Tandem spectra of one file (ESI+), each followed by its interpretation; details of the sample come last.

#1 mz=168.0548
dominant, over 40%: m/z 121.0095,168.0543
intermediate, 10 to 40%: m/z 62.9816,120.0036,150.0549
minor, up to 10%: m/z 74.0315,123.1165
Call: Unknown.

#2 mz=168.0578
dominant, over 40%: m/z 168.0576 [C9H11ClN+ (precursor)]
minor, up to 10%: m/z 89.1262,115.0542,116.0620 [C9H8+•],132.0809 [C9H10N+ loss of HCl],151.0308 [C9H8Cl+ loss of NH3]
Call: Ion C9H11ClN+, likely [M+H]+ of C9H10ClN; structure open. Estimated probability 0.93.
Ranked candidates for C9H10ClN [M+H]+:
- 2-(4-chlorophenyl)prop-2-en-1-amine, C=C(CN)c1ccc(Cl)cc1: 0.08
- 5-chloro-2,3-dihydro-1H-inden-1-amine, NC1CCc2cc(Cl)ccc21: 0.04
- (2-chloro-6-ethenylphenyl)methanamine, C=Cc1cccc(Cl)c1CN: 0.03
- not listed: 0.85

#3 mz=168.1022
dominant, over 40%: m/z 168.1020 [C9H14NO2+ (precursor)]
intermediate, 10 to 40%: m/z 114.0912 [C6H12NO+ loss of C3H2O],150.0913 [C9H12NO+ loss of H2O]
minor, up to 10%: m/z 59.0606,81.0450,112.0839,115.0954,120.0810 [C8H10N+ loss of CH4O2],126.0637,145.0645
Call: Ion formula C9H14NO2+; adduct and structure open. Estimated probability 1.00.

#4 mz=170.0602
dominant, over 40%: m/z 170.0601 [C11H8NO+ (precursor)]
minor, up to 10%: m/z 110.0966,115.0538 [C9H7+ loss of C2HNO],142.0655 [C10H8N+ loss of CO],143.0853,152.1069
Call: Ion formula C11H8NO+; adduct and structure open. Estimated probability 1.00.
Ranked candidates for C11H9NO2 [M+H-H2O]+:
- Indoleacrylic acid, O=C(O)C=Cc1c[nH]c2ccccc12: 0.30
- not listed: 0.70

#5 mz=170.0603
dominant, over 40%: m/z 170.0599 [C11H8NO+ (precursor)]
minor, up to 10%: m/z 91.0541,93.0702,96.9613,115.0542 [C9H7+ loss of C2HNO],124.9666,130.9896,141.1025,142.0650 [C10H8N+ loss of CO],168.0808
Call: Ion C11H8NO+, likely [M+H]+ of C11H7NO; structure open. Estimated probability 0.99.
Ranked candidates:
- Indoleacrylic acid, O=C(O)C=Cc1c[nH]c2ccccc12 as [M+H-H2O]+: 0.13
- 1-isocyanatonaphthalene, O=C=Nc1cccc2ccccc12 as [M+H]+: 0.04
- not listed: 0.83

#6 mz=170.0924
dominant, over 40%: m/z 170.0924 [C7H12N3O2+ (precursor)]
intermediate, 10 to 40%: m/z 96.0680,109.0760 [C6H9N2+ loss of CH3NO2],124.0868 [C6H10N3+ loss of CH2O2],126.1028 [C6H12N3+ loss of CO2]
minor, up to 10%: m/z 95.0604 [C5H7N2+ loss of C2H5NO2],96.1322,96.9616,97.0758 [C5H9N2+ loss of C2H3NO2],125.0711 [C6H9N2O+ loss of CH3NO]
Call: Putatively 3-methylhistidine (C7H11N3O2, [M+H]+): Cn1cncc1CC(N)C(=O)O. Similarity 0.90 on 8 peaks.

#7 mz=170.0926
dominant, over 40%: m/z 124.0867 [C6H10N3+ loss of CH2O2],170.0919 [C7H12N3O2+ (precursor)]
intermediate, 10 to 40%: m/z 83.0607 [C4H7N2+ loss of C3H5NO2]
minor, up to 10%: m/z 109.0758 [C6H9N2+ loss of CH3NO2]
Call: Ion C7H12N3O2+, likely [M+H]+ of C7H11N3O2; structure open. Estimated probability 1.00.
Ranked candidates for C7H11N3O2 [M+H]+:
- 1-Methyl-L-histidine, Cn1cnc(CC(N)C(=O)O)c1: 0.36
- 2-amino-3-(2-methyl-1H-imidazol-5-yl)propanoic acid, Cc1ncc(CC(N)C(=O)O)[nH]1: 0.03
- not listed: 0.61

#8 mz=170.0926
dominant, over 40%: m/z 170.0923 [C7H12N3O2+ (precursor)]
intermediate, 10 to 40%: m/z 68.0492 [C4H6N+],96.0683,97.0761 [C5H9N2+ loss of C2H3NO2],109.0761 [C6H9N2+ loss of CH3NO2],124.0871 [C6H10N3+ loss of CH2O2],126.1028 [C6H12N3+ loss of CO2]
minor, up to 10%: m/z 58.0652,128.9512,153.0656 [C7H9N2O2+ loss of NH3]
Call: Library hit: 3-methylhistidine; C7H11N3O2; [M+H]+; Cn1cncc1CC(N)C(=O)O. Ambiguous: 1-Methyl-L-histidine (Cn1cnc(CC(N)C(=O)O)c1) fits too. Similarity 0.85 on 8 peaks.

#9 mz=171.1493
dominant, over 40%: m/z 89.0708 [C3H9N2O+ loss of C6H10],171.1490 [C9H19N2O+ (precursor)]
intermediate, 10 to 40%: m/z 97.0758 [C5H9N2+ loss of C4H10O],118.0880,153.1030
minor, up to 10%: m/z 78.8746,81.0444 [C4H5N2+ loss of C5H14O],114.1277 [C7H16N+ loss of C2H3NO]
Call: Ion C9H19N2O+, likely [M+H]+ of C9H18N2O; structure open. Estimated probability 0.92.

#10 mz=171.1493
dominant, over 40%: m/z 171.1490 [C9H19N2O+ (precursor)]
intermediate, 10 to 40%: m/z 54.0339 [C3H4N+],60.0635,72.0445 [C3H6NO+ loss of C6H13N],74.0960 [C4H12N+ loss of C5H7NO],89.0711 [C3H9N2O+ loss of C6H10],113.1075 [C6H13N2+ loss of C3H6O]
minor, up to 10%: m/z 96.0450,97.0766 [C5H9N2+ loss of C4H10O],110.0710
Call: Ion C9H19N2O+, likely [M+H]+ of C9H18N2O; structure open. Estimated probability 0.92.
Ranked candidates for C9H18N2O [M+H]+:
- 3-Cyclohexyl-1,1-dimethylurea, CN(C)C(=O)NC1CCCCC1: 0.09
- 3-butyl-2,3,6,7-tetrahydro-1,4-oxazepin-5-amine, CCCCC1COCCC(N)=N1: 0.08
- not listed: 0.83

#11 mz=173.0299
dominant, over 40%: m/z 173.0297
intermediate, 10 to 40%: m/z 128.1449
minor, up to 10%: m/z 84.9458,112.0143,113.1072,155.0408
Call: No confident match or formula.

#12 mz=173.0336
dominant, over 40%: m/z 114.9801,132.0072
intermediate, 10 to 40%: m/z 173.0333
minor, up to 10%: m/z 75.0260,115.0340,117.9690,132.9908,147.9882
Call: No annotation.

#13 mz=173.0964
dominant, over 40%: m/z 173.0959 [C12H13O+ (precursor)]
intermediate, 10 to 40%: m/z 90.9031,131.0857 [C10H11+ loss of C2H2O],131.9302,145.1013 [C11H13+ loss of CO]
minor, up to 10%: m/z 89.9392,91.0539 [C7H7+ loss of C5H6O],115.0549 [C9H7+ loss of C3H6O],155.0868,158.0725 [C11H10O+•]
Call: Ion formula C12H13O+; adduct and structure open. Estimated probability 0.96.
Ranked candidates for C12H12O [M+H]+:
- 1a,7b-dimethylnaphtho[1,2-b]oxirene, CC12C=Cc3ccccc3C1(C)O2: 0.20
- 2,4,7-trimethylinden-1-one, CC1=Cc2c(C)ccc(C)c2C1=O: 0.08
- 5,5-dimethyltricyclo[5.2.1.02,6]deca-1(9),2,7-trien-4-one, CC1(C)C(=O)C=C2C3=CC=C(C3)C21: 0.05
- not listed: 0.67

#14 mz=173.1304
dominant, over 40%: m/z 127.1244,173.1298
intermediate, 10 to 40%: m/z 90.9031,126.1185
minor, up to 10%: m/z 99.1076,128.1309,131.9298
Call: No confident match or formula.

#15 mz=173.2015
dominant, over 40%: m/z 128.1433 [C8H18N+ loss of C2H7N],173.2012 [C10H25N2+ (precursor)]
intermediate, 10 to 40%: m/z 95.0607
minor, up to 10%: m/z 83.0853 [C6H11+ loss of C4H14N2],111.0447,126.1281,131.9747,145.0776,162.1149
Call: Ion C10H25N2+, likely [M+H]+ of C10H24N2; structure open. Estimated probability 0.96.
Ranked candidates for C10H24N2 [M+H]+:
- N,N,N',N'-tetramethylhexane-1,6-diamine, CN(C)CCCCCCN(C)C: 0.27
- not listed: 0.73

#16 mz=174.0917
dominant, over 40%: m/z 105.0701 [C8H9+ loss of C3H3NO],132.0813 [C9H10N+ loss of C2H2O]
intermediate, 10 to 40%: m/z 79.0549 [C6H7+ loss of C5H5NO],113.0130,117.0700 [C9H9+ loss of C2H3NO],156.0892,158.0972,159.1046
minor, up to 10%: m/z 133.0646 [C9H9O+ loss of C2H3N],146.1050
Call: Ion C11H12NO+, likely [M+H]+ of C11H11NO; structure open. Estimated probability 0.95.
Ranked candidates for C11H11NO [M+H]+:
- 1-(1H-isoquinolin-2-yl)ethanone, CC(=O)N1C=Cc2ccccc2C1: 0.18
- not listed: 0.82

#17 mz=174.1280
dominant, over 40%: m/z 174.1281 [C12H16N+ (precursor)]
intermediate, 10 to 40%: m/z 105.0694 [C8H9+ loss of C4H7N],132.0807 [C9H10N+ loss of C3H6]
minor, up to 10%: m/z 79.0547 [C6H7+ loss of C6H9N],83.0496,90.9034,92.0578,133.0649,146.1051,158.0964 [C11H12N+ loss of CH4]
Call: Ion C12H16N+, likely [M+H]+ of C12H15N; structure open. Estimated probability 0.94.

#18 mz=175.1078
dominant, over 40%: m/z 72.0807 [C4H10N+],130.0499 [C5H8NO3+ loss of C2H7N]
intermediate, 10 to 40%: m/z 86.0972 [C5H12N+ loss of C2H3NO3],118.0863 [C5H12NO2+ loss of C2H3NO],133.9304,147.1126 [C6H15N2O2+ loss of CO],147.1493,148.0677,175.1067 [C7H15N2O3+ (precursor)]
minor, up to 10%: m/z 128.1308
Call: Ion C7H15N2O3+, likely [M+H]+ of C7H14N2O3; structure open. Estimated probability 0.91.
Ranked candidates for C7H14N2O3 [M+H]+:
- Gly-Val, CC(C)C(NC(=O)CN)C(=O)O: 0.20
- Glycylnorvaline, CCCC(NC(=O)CN)C(=O)O: 0.04
- not listed: 0.76

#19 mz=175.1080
dominant, over 40%: m/z 70.0650 [C4H8N+],72.0808 [C4H10N+],112.0758 [C6H10NO+ loss of CH5NO2],165.1311
intermediate, 10 to 40%: m/z 60.0442 [C2H6NO+],77.1089,113.1074 [C6H13N2+ loss of CH2O3],123.1147,162.1125,166.1355
Call: Ion formula C7H15N2O3+; adduct and structure open. Class: Carboxylic acids and derivatives. Estimated probability 1.00.
Ranked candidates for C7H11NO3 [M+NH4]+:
- N-acetylproline, CC(=O)N1CCCC1C(=O)O: 0.26
- not listed: 0.74

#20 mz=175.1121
dominant, over 40%: m/z 175.1119 [C12H15O+ (precursor)]
intermediate, 10 to 40%: m/z 91.0544 [C7H7+ loss of C5H8O],92.9009,93.0700 [C7H9+ loss of C5H6O],99.0537,116.9720,119.0863 [C9H11+ loss of C3H4O],147.0820,158.1536,160.0907
Call: Ion formula C12H15O+; adduct and structure open. Estimated probability 0.98.

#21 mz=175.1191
dominant, over 40%: m/z 175.1190 [C6H15N4O2+ (precursor)]
intermediate, 10 to 40%: m/z 60.0556,116.0704 [C5H10NO2+ loss of CH5N3],158.0929 [C6H12N3O2+ loss of NH3]
minor, up to 10%: m/z 70.0651 [C4H8N+],114.1028 [C5H12N3+ loss of CH3NO2],130.1015
Call: Arginine, C6H14N4O2, [M+H]+, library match (level 2). SMILES N=C(N)NCCCC(N)C(=O)O. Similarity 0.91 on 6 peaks.

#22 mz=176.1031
dominant, over 40%: m/z 70.0650 [C4H8N+],113.0708 [C5H9N2O+ loss of CH5NO2],159.0767 [C6H11N2O3+ loss of NH3],176.1030 [C6H14N3O3+ (precursor)]
intermediate, 10 to 40%: m/z 115.0864 [C5H11N2O+ loss of CH3NO2],116.0706 [C5H10NO2+ loss of CH4N2O]
minor, up to 10%: m/z 72.0812,86.0598 [C4H8NO+ loss of C2H6N2O2],114.0558 [C5H8NO2+ loss of CH6N2O],148.1204
Call: [M+H]+, C6H13N3O3, NC(=O)NCCCC(N)C(=O)O, Citrulline [level 2]. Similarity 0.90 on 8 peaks.

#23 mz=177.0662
dominant, over 40%: m/z 92.0495 [C6H6N+ loss of C3H3NO2],136.0392 [C7H6NO2+ loss of C2H3N]
intermediate, 10 to 40%: m/z 54.0338 [C3H4N+],80.0493 [C5H6N+ loss of C4H3NO2],89.0596,108.0443 [C6H6NO+ loss of C3H3NO],118.1224,154.0503,160.0751,177.0640 [C9H9N2O2+ (precursor)]
Call: Ion formula C9H9N2O2+; adduct and structure open. Estimated probability 0.97.

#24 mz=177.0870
dominant, over 40%: m/z 160.0603 [C6H10NO4+ loss of NH3],177.0876 [C6H13N2O4+ (precursor)]
intermediate, 10 to 40%: m/z 55.0178 [C3H3O+],74.0930,88.0756 [C4H10NO+ loss of C2H3NO3],102.0548 [C4H8NO2+ loss of C2H5NO2],131.0452 [C4H7N2O3+ loss of C2H6O],131.0852,135.1167
minor, up to 10%: m/z 132.0658 [C5H10NO3+ loss of CH3NO]
Call: Ion C6H13N2O4+, likely [M+H]+ of C6H12N2O4; structure open. Estimated probability 0.92.
Ranked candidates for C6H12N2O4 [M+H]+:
- 2-[(2-aminoethylamino)methyl]propanedioic acid, NCCNCC(C(=O)O)C(=O)O: 0.13
- not listed: 0.87

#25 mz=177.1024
dominant, over 40%: m/z 177.1022 [C10H13N2O+ (precursor)]
minor, up to 10%: m/z 80.0495 [C5H6N+ loss of C5H7NO],98.0599 [C5H8NO+ loss of C5H5N],98.0968,100.9566,121.1027,146.0596 [C9H8NO+ loss of CH5N],162.1087
Call: Best structure, with high confidence: cotinine, CN1C(=O)CCC1c1cccnc1 (C10H12N2O, [M+H]+). Estimated probability 0.93.
Ranked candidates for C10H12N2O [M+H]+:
- cotinine, CN1C(=O)CCC1c1cccnc1: 0.93
- not listed: 0.07

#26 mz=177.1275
dominant, over 40%: m/z 177.1277 [C12H17O+ (precursor)]
intermediate, 10 to 40%: m/z 159.1175 [C12H15+ loss of H2O]
minor, up to 10%: m/z 91.0551 [C7H7+ loss of C5H10O],96.0559,109.1011 [C8H13+ loss of C4H4O],119.0854 [C9H11+ loss of C3H6O],135.1166 [C10H15+ loss of C2H2O],149.0596,149.1326 [C11H17+ loss of CO],174.0913
Call: Ion formula C12H17O+; adduct and structure open. Estimated probability 1.00.

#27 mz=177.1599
dominant, over 40%: m/z 116.1071 [C6H14NO+ loss of C2H7NO],177.1600 [C8H21N2O2+ (precursor)]
intermediate, 10 to 40%: m/z 72.0808 [C4H10N+]
minor, up to 10%: m/z 96.0445,119.0893,132.1013 [C6H14NO2+ loss of C2H7N]
Call: Ion C8H21N2O2+, likely [M+H]+ of C8H20N2O2; structure open. Class: Organonitrogen compounds. Estimated probability 0.96.

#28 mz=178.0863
dominant, over 40%: m/z 136.0759 [C8H10NO+ loss of C2H2O],178.0865 [C10H12NO2+ (precursor)]
intermediate, 10 to 40%: m/z 160.0756 [C10H10NO+ loss of H2O],160.1200
minor, up to 10%: m/z 82.9584,88.0216,121.0890,122.0607 [C7H8NO+ loss of C3H4O],132.0919,150.0923 [C9H12NO+ loss of CO]
Call: Ion formula C10H12NO2+; adduct and structure open. Estimated probability 1.00.

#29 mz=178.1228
dominant, over 40%: m/z 178.1225 [C11H16NO+ (precursor)]
minor, up to 10%: m/z 83.0605,97.0771,104.9552,119.0488 [C8H7O+ loss of C3H9N],149.1199 [C10H15N+•],153.1382,161.0956 [C11H13O+ loss of NH3],174.1272
Call: Ion C11H16NO+, likely [M+H]+ of C11H15NO; structure open. Estimated probability 0.93.
Ranked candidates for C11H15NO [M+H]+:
- MMAI, COc1cc2c(cc1C)CC(N)C2: 0.12
- (2,2-dimethyl-3H-1-benzofuran-6-yl)methanamine, CC1(C)Cc2ccc(CN)cc2O1: 0.04
- 3-butylbenzamide, CCCCc1cccc(C(N)=O)c1: 0.04
- not listed: 0.80

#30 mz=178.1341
dominant, over 40%: m/z 178.1338 [C10H16N3+ (precursor)]
minor, up to 10%: m/z 54.0341 [C3H4N+],60.0637,80.0368 [C4H4N2+•],81.0448 [C4H5N2+ loss of C6H11N],91.0542 [C7H7+ loss of C3H9N3],102.1281,160.1118,171.1489,175.1447
Call: Ion C10H16N3+, likely [M+H]+ of C10H15N3; structure open. Estimated probability 0.92.
Ranked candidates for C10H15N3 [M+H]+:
- Bethanidine, CN=C(NC)NCc1ccccc1: 0.12
- 4-(1H-imidazol-5-ylmethylidene)-1-methylpiperidine, CN1CCC(=Cc2cnc[nH]2)CC1: 0.04
- not listed: 0.84

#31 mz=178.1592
dominant, over 40%: m/z 178.1590 [C12H20N+ (precursor)]
minor, up to 10%: m/z 91.0541 [C7H7+ loss of C5H13N],113.9635,114.0919,134.0959 [C9H12N+ loss of C3H8],135.1041 [C9H13N+•],137.1325 [C10H17+ loss of C2H3N],149.1201 [C10H15N+•],150.1274 [C10H16N+ loss of C2H4],162.0087
Call: Ion C12H20N+, likely [M+H]+ of C12H19N; structure open. Estimated probability 0.96.
Ranked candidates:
- triethyl(phenyl)azanium, CC[N+](CC)(CC)c1ccccc1 as [M]+: 0.10
- N-ethyl-2,3,5,6-tetramethylaniline, CCNc1c(C)c(C)cc(C)c1C as [M+H]+: 0.04
- 5-ethyl-N-methyl-2-propan-2-ylaniline, CCc1ccc(C(C)C)c(NC)c1 as [M+H]+: 0.03
- not listed: 0.83

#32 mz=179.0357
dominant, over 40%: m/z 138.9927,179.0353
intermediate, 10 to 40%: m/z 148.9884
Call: Unknown.

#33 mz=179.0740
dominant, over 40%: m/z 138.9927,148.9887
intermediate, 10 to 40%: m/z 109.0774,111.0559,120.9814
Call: No confident match or formula.

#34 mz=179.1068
dominant, over 40%: m/z 105.0698 [C8H9+ loss of C3H6O2],133.0648 [C9H9O+ loss of C2H6O],179.1071 [C11H15O2+ (precursor)]
intermediate, 10 to 40%: m/z 77.0386 [C6H5+],136.0885 [C9H12O+•],137.0960 [C9H13O+ loss of C2H2O],151.0756 [C9H11O2+ loss of C2H4],151.1034,161.0424,161.0955 [C11H13O+ loss of H2O]
Call: Ion formula C11H15O2+; adduct and structure open. Estimated probability 1.00.

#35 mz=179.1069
dominant, over 40%: m/z 137.0961 [C9H13O+ loss of C2H2O],179.1069 [C11H15O2+ (precursor)]
intermediate, 10 to 40%: m/z 133.0652 [C9H9O+ loss of C2H6O],133.1013 [C10H13+ loss of CH2O2],151.1124 [C10H15O+ loss of CO],161.0961 [C11H13O+ loss of H2O]
minor, up to 10%: m/z 91.0550 [C7H7+ loss of C4H8O2],95.0855 [C7H11+ loss of C4H4O2],109.1016 [C8H13+ loss of C3H2O2],123.0440 [C7H7O2+ loss of C4H8]
Call: Ion formula C11H15O2+; adduct and structure open. Estimated probability 1.00.

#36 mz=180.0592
dominant, over 40%: m/z 80.0494 [C5H6N+]
intermediate, 10 to 40%: m/z 100.0725,101.0789,146.0601
Call: Ion C8H10N3S+, likely [M+H]+ of C8H9N3S; structure open. Estimated probability 0.91.

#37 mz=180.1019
dominant, over 40%: m/z 108.0816 [C7H10N+ loss of C3H4O2],180.1019 [C10H14NO2+ (precursor)]
intermediate, 10 to 40%: m/z 73.0284 [C3H5O2+],162.0916 [C10H12NO+ loss of H2O]
minor, up to 10%: m/z 101.0788,105.9715,116.1067,120.0933 [C9H12+•],120.9942,134.0964 [C9H12N+ loss of CH2O2]
Call: Ion C10H14NO2+, likely [M+H]+ of C10H13NO2; structure open. Estimated probability 0.96.
Ranked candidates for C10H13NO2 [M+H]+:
- 3-hydroxy-N-(4-methylphenyl)propanamide, Cc1ccc(NC(=O)CCO)cc1: 0.42
- 2-Hydroxy-n-methyl-n-phenylpropanamide, CC(O)C(=O)N(C)c1ccccc1: 0.22
- not listed: 0.36

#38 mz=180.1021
dominant, over 40%: m/z 180.1022 [C10H14NO2+ (precursor)]
intermediate, 10 to 40%: m/z 73.0285 [C3H5O2+]
minor, up to 10%: m/z 108.0807 [C7H10N+ loss of C3H4O2],134.0961 [C9H12N+ loss of CH2O2],148.9792,152.1067 [C9H14NO+ loss of CO]
Call: Ion formula C10H14NO2+; adduct and structure open. Estimated probability 1.00.
Ranked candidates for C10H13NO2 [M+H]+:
- 3-hydroxy-N-(4-methylphenyl)propanamide, Cc1ccc(NC(=O)CCO)cc1: 0.10
- 5-(3-hydroxypropionyl)-2,3-dihydro-1H-pyrrolizine, O=C(CCO)c1ccc2n1CCC2: 0.03
- not listed: 0.87
